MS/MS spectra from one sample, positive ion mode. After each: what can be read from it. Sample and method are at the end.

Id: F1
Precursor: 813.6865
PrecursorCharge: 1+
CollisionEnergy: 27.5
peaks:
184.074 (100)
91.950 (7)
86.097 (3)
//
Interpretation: sphingomyelin; SM 42:2;O2; C47H93N2O6P; [M+H]+. RT = 16.5 min.
Assigned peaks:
- m/z 184.074 C5H15NO4P+

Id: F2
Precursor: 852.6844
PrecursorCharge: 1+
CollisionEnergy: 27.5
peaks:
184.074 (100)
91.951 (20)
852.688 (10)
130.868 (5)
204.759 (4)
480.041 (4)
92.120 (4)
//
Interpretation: Level 3: PC O-42:4 | C50H94NO7P | [M+H]+. Sum composition; the individual chains are not resolved. RT = 17.1 min.
Assigned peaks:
- m/z 184.074 C5H15NO4P+
- m/z 852.688 precursor

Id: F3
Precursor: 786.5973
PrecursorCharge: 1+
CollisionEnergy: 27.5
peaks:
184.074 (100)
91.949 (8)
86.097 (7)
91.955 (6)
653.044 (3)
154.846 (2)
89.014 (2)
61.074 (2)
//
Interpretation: PC 36:2, C44H84NO8P, [M+H]+; phosphatidylcholine by its class-specific fragments. RT = 19.4 min.
Assigned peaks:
- m/z 86.097 C5H12N+
- m/z 184.074 C5H15NO4P+

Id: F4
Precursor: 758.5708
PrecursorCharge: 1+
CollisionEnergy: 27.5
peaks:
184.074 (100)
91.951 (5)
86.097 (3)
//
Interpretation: [M+H]+ of PC 34:2, C42H80NO8P (rule-based lipid annotation). RT = 16.1 min.
Assigned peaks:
- m/z 184.074 C5H15NO4P+

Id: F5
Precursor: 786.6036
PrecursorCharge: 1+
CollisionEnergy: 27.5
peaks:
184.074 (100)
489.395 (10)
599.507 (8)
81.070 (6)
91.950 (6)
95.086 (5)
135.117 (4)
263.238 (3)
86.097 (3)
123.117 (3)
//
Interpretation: Ion formula C44H85NO8P+; adduct and structure open. Class: Glycerophospholipids. (p = 0.98). RT = 17.5 min.
Assigned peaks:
- m/z 81.070 C6H9+
- m/z 95.086 C7H11+
- m/z 135.117 C10H15+
- m/z 184.074 C5H15NO4P+
- m/z 489.395 C31H53O4+

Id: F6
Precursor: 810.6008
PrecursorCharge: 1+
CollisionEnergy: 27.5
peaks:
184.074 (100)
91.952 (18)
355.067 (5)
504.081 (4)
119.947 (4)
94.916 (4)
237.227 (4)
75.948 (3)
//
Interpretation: Lipid: PC 38:4 (C46H84NO8P, [M+H]+). RT = 17.7 min.
Assigned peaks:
- m/z 184.074 C5H15NO4P+

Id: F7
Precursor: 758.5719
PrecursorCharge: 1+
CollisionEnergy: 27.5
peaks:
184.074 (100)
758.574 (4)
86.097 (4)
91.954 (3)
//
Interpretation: Lipid: PC 34:2 (C42H80NO8P, [M+H]+). RT = 15.8 min.
Assigned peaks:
- m/z 184.074 C5H15NO4P+
- m/z 758.574 precursor

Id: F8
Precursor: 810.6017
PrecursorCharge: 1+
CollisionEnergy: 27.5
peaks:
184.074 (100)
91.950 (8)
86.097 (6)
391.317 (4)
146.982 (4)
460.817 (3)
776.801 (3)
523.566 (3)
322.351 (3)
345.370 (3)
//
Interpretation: Likely formula C46H84NO8P ([M+H]+, ion C46H85NO8P+). Class: Glycerophospholipids. (p = 0.95). RT = 17.0 min.
Assigned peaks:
- m/z 86.097 C5H12N+
- m/z 184.074 C5H15NO4P+

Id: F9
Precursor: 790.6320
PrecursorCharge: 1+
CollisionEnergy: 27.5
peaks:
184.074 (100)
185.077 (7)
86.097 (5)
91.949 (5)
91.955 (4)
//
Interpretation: Fragments are those of a phosphatidylcholine. Mass fits PC 36:0, C44H88NO8P, as [M+H]+. RT = 16.0 min.
Assigned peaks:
- m/z 86.097 C5H12N+
- m/z 184.074 C5H15NO4P+

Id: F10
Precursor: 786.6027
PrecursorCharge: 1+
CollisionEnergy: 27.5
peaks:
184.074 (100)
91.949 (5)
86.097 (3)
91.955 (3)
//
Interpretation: PC 36:2, C44H84NO8P, [M+H]+; phosphatidylcholine by its class-specific fragments. RT = 17.1 min.
Assigned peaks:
- m/z 184.074 C5H15NO4P+

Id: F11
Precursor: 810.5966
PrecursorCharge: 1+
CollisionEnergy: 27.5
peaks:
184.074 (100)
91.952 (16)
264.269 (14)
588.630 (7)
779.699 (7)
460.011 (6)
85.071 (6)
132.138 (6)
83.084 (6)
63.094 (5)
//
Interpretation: Lipid: PC 38:4 (C46H84NO8P, [M+H]+). RT = 19.4 min.
Assigned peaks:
- m/z 132.138 C7H18NO+
- m/z 184.074 C5H15NO4P+
- m/z 264.269 C18H34N+

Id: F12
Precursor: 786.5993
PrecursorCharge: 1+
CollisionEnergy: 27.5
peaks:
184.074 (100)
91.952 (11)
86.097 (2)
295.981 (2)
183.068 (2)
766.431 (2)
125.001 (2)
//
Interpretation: phosphatidylcholine; PC 36:2; C44H84NO8P; [M+H]+. Only the total of carbons and double bonds is known. RT = 19.0 min.
Assigned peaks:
- m/z 184.074 C5H15NO4P+

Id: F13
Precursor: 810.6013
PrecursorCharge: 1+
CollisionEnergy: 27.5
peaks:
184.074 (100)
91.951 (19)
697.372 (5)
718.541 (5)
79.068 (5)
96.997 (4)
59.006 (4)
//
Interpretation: Fragments are those of a phosphatidylcholine. Mass fits PC 38:4, C46H84NO8P, as [M+H]+. Only the total of carbons and double bonds is known. RT = 18.7 min.
Assigned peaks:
- m/z 184.074 C5H15NO4P+
- m/z 718.541 C39H77NO8P+ (loss of C7H8)

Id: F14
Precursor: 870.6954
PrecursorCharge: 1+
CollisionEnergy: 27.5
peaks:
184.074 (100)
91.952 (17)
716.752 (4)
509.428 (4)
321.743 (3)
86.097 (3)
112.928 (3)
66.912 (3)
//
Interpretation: Lipid: PC 42:2 (C50H96NO8P, [M+H]+). RT = 17.9 min.
Assigned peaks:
- m/z 184.074 C5H15NO4P+

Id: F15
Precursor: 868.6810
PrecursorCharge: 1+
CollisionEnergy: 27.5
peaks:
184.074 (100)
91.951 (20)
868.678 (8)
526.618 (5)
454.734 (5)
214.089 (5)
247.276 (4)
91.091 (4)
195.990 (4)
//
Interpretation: [M+H]+ of PC 42:3, C50H94NO8P (rule-based lipid annotation). RT = 16.2 min.
Assigned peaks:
- m/z 184.074 C5H15NO4P+
- m/z 868.678 precursor

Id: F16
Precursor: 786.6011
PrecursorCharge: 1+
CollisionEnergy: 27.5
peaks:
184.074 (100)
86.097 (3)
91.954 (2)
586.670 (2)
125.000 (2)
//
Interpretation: Level 3: PC 36:2 | C44H84NO8P | [M+H]+. RT = 17.9 min.
Assigned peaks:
- m/z 184.074 C5H15NO4P+

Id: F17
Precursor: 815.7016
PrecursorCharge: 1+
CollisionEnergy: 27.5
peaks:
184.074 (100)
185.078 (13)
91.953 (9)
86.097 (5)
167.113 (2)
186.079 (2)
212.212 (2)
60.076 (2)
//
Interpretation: sphingomyelin; SM 42:1;O2; C47H95N2O6P; [M+H]+. RT = 17.5 min.
Assigned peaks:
- m/z 86.097 C5H12N+
- m/z 184.074 C5H15NO4P+

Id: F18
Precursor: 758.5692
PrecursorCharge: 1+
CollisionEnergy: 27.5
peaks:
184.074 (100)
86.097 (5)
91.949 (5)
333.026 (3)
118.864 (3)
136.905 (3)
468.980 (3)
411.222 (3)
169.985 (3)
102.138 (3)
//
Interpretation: Fragments are those of a phosphatidylcholine. Mass fits PC 34:2, C42H80NO8P, as [M+H]+. RT = 18.8 min.
Assigned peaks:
- m/z 86.097 C5H12N+
- m/z 184.074 C5H15NO4P+

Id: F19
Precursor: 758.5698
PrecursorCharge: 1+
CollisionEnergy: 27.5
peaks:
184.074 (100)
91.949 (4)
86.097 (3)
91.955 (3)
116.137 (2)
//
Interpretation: phosphatidylcholine; PC 34:2; C42H80NO8P; [M+H]+. RT = 17.6 min.
Assigned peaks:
- m/z 184.074 C5H15NO4P+

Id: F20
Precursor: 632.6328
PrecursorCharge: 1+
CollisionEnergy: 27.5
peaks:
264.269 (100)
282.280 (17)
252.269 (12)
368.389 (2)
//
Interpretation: [M+H-H2O]+ of Cer 18:1;O2/24:0, C42H83NO3 (rule-based lipid annotation). RT = 18.1 min.
Assigned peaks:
- m/z 252.269 C17H34N+
- m/z 264.269 C18H34N+
- m/z 282.280 C18H36NO+

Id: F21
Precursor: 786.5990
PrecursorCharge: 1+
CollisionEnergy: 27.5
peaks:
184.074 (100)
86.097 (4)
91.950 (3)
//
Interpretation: Ion formula C44H85NO8P+; adduct and structure open. Class: Glycerophospholipids. (p = 1.00). RT = 16.8 min.
Assigned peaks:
- m/z 184.074 C5H15NO4P+

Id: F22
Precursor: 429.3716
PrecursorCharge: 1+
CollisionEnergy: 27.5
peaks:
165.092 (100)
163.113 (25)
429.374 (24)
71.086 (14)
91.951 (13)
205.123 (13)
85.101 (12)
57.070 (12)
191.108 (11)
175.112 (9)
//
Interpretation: Ion formula C29H49O2+; adduct and structure open. Class: Prenol lipids. (p = 0.98). RT = 19.2 min.
Ranked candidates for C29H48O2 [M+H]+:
- Cc1c(C)c2c(c(C)c1O)CCC(C)(C=CCC(C)CCCC(C)CCCC(C)C)O2 0.26
- not listed 0.74
Assigned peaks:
- m/z 57.070 C4H9+
- m/z 71.086 C5H11+
- m/z 85.101 C6H13+
- m/z 163.113 C11H15O+
- m/z 165.092 C10H13O2+
- m/z 175.112 C12H15O+
- m/z 191.108 C12H15O2+
- m/z 205.123 C13H17O2+
- m/z 429.374 precursor

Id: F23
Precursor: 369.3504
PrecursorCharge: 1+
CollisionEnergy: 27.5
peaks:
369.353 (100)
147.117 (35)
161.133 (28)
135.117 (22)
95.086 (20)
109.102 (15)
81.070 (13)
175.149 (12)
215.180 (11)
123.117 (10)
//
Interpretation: Ion formula C27H45+; adduct and structure open. Class: Steroids and steroid derivatives. (p = 1.00). RT = 19.9 min.
Assigned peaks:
- m/z 81.070 C6H9+
- m/z 95.086 C7H11+
- m/z 109.102 C8H13+
- m/z 123.117 C9H15+
- m/z 135.117 C10H15+
- m/z 147.117 C11H15+
- m/z 161.133 C12H17+
- m/z 175.149 C13H19+
- m/z 215.180 C16H23+
- m/z 369.353 precursor

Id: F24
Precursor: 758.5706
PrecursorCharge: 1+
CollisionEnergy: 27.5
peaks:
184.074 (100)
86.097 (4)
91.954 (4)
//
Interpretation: Level 3: PC 34:2 | C42H80NO8P | [M+H]+. RT = 16.5 min.
Assigned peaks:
- m/z 86.097 C5H12N+
- m/z 184.074 C5H15NO4P+

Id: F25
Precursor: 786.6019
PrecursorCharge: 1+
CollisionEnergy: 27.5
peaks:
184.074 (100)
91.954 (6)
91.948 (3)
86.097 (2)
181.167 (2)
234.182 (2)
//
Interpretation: Lipid: PC 36:2 (C44H84NO8P, [M+H]+). RT = 18.2 min.
Assigned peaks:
- m/z 184.074 C5H15NO4P+

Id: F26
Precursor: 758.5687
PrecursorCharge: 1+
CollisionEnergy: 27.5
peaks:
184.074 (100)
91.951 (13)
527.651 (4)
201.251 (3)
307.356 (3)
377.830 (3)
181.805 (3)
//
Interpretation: [M+H]+ of PC 34:2, C42H80NO8P (rule-based lipid annotation). RT = 19.5 min.
Assigned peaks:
- m/z 184.074 C5H15NO4P+

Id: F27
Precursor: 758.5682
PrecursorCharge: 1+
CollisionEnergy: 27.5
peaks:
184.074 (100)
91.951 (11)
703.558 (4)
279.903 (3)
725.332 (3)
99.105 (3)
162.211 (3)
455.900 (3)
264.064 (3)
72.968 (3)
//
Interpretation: PC 34:2, C42H80NO8P, [M+H]+; phosphatidylcholine by its class-specific fragments. Sum composition; the individual chains are not resolved. RT = 18.4 min.
Assigned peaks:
- m/z 184.074 C5H15NO4P+

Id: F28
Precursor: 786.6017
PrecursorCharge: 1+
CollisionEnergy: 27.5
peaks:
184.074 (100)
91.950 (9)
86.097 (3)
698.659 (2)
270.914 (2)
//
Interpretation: [M+H]+ of PC 36:2, C44H84NO8P (rule-based lipid annotation). Sum composition; the individual chains are not resolved. RT = 18.6 min.
Assigned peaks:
- m/z 184.074 C5H15NO4P+

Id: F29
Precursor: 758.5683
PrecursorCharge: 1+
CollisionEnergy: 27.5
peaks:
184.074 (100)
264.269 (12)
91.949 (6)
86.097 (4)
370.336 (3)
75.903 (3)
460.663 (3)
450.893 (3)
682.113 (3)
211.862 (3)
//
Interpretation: Level 3: PC 34:2 | C42H80NO8P | [M+H]+. RT = 19.1 min.
Assigned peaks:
- m/z 86.097 C5H12N+
- m/z 184.074 C5H15NO4P+
- m/z 264.269 C18H34N+

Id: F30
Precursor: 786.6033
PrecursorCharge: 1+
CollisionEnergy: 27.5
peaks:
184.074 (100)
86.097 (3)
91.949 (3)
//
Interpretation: [M+H]+ of PC 36:2, C44H84NO8P (rule-based lipid annotation). RT = 16.4 min.
Assigned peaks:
- m/z 184.074 C5H15NO4P+

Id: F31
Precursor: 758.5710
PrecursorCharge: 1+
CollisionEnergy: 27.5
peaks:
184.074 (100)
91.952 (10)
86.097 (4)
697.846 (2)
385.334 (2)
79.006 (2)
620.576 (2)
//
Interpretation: Level 3: PC 34:2 | C42H80NO8P | [M+H]+. RT = 17.3 min.
Assigned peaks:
- m/z 184.074 C5H15NO4P+

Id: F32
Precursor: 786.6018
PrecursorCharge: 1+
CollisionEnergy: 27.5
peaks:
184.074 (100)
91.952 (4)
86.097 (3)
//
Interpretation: phosphatidylcholine; PC 36:2; C44H84NO8P; [M+H]+. RT = 16.0 min.
Assigned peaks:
- m/z 184.074 C5H15NO4P+

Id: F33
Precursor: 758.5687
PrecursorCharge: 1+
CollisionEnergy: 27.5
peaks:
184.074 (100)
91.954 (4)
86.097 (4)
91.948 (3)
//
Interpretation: PC 34:2, C42H80NO8P, [M+H]+; phosphatidylcholine by its class-specific fragments. RT = 16.9 min.
Assigned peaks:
- m/z 184.074 C5H15NO4P+

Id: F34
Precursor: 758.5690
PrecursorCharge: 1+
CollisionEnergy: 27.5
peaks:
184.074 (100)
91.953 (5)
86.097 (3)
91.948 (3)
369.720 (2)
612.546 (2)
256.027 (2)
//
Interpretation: Fragments are those of a phosphatidylcholine. Mass fits PC 34:2, C42H80NO8P, as [M+H]+. RT = 18.0 min.
Assigned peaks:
- m/z 184.074 C5H15NO4P+

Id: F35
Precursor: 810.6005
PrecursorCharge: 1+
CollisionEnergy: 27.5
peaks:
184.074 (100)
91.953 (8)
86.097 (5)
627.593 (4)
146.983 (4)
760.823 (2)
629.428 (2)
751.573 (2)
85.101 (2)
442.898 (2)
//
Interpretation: Likely formula C46H84NO8P ([M+H]+, ion C46H85NO8P+). Class: Glycerophospholipids. (p = 0.95). RT = 16.1 min.
Assigned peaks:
- m/z 86.097 C5H12N+
- m/z 184.074 C5H15NO4P+

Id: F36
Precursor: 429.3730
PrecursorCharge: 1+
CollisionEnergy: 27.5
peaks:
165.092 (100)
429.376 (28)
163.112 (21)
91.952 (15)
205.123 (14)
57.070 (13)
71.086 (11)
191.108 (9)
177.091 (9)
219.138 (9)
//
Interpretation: Ion formula C29H49O2+; adduct and structure open. Class: Prenol lipids. (p = 0.99). RT = 16.2 min.
Ranked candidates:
- Cc1c(C)c2c(c(C)c1O)C=CC(C)(CCCC(C)CCCC(C)CCCC(C)C)O2 as [M+H]+ 0.12
- Tocopherylquinone, CC1=C(C)C(=O)C(CCC(C)(O)CCCC(C)CCCC(C)CCCC(C)C)=C(C)C1=O as [M+H-H2O]+ 0.09
- Cc1c(C)c2c(c(C)c1O)CCC(C)(CCCC(C)CCCC(C)CCCC(C)(C)O)O2 as [M+H-H2O]+ 0.04
- 13-hydroxy-alpha-tocopherol, Cc1c(C)c2c(c(C)c1O)CCC(C)(CCCC(C)CCCC(C)CCCC(C)CO)O2 as [M+H-H2O]+ 0.03
- not listed 0.72
Assigned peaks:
- m/z 57.070 C4H9+
- m/z 71.086 C5H11+
- m/z 163.112 C11H15O+
- m/z 165.092 C10H13O2+
- m/z 177.091 C11H13O2+
- m/z 191.108 C12H15O2+
- m/z 205.123 C13H17O2+
- m/z 219.138 C14H19O2+
- m/z 429.376 precursor

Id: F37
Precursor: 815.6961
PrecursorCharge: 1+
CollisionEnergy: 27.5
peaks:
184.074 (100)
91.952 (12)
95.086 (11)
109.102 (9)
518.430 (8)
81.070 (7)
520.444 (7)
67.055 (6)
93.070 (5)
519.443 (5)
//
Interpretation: Fragments are those of a sphingomyelin. Mass fits SM 42:1;O2, C47H95N2O6P, as [M+H]+. RT = 18.4 min.
Assigned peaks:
- m/z 67.055 C5H7+
- m/z 81.070 C6H9+
- m/z 93.070 C7H9+
- m/z 95.086 C7H11+
- m/z 109.102 C8H13+
- m/z 184.074 C5H15NO4P+

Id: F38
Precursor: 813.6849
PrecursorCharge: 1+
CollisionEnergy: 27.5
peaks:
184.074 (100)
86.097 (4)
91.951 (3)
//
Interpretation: Lipid: SM 42:2;O2 (C47H93N2O6P, [M+H]+). RT = 16.1 min.
Assigned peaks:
- m/z 184.074 C5H15NO4P+

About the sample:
Sample origin: Mus musculus
Acquired on: Thermo Q Exactive Orbitrap
Treatment: vehicle
Medium: high-fat diet
Material: blood plasma
This injection: chromatography: Reversed phase; Thermo Acclaim C30 (150 x 2.1mm,3um)
Study: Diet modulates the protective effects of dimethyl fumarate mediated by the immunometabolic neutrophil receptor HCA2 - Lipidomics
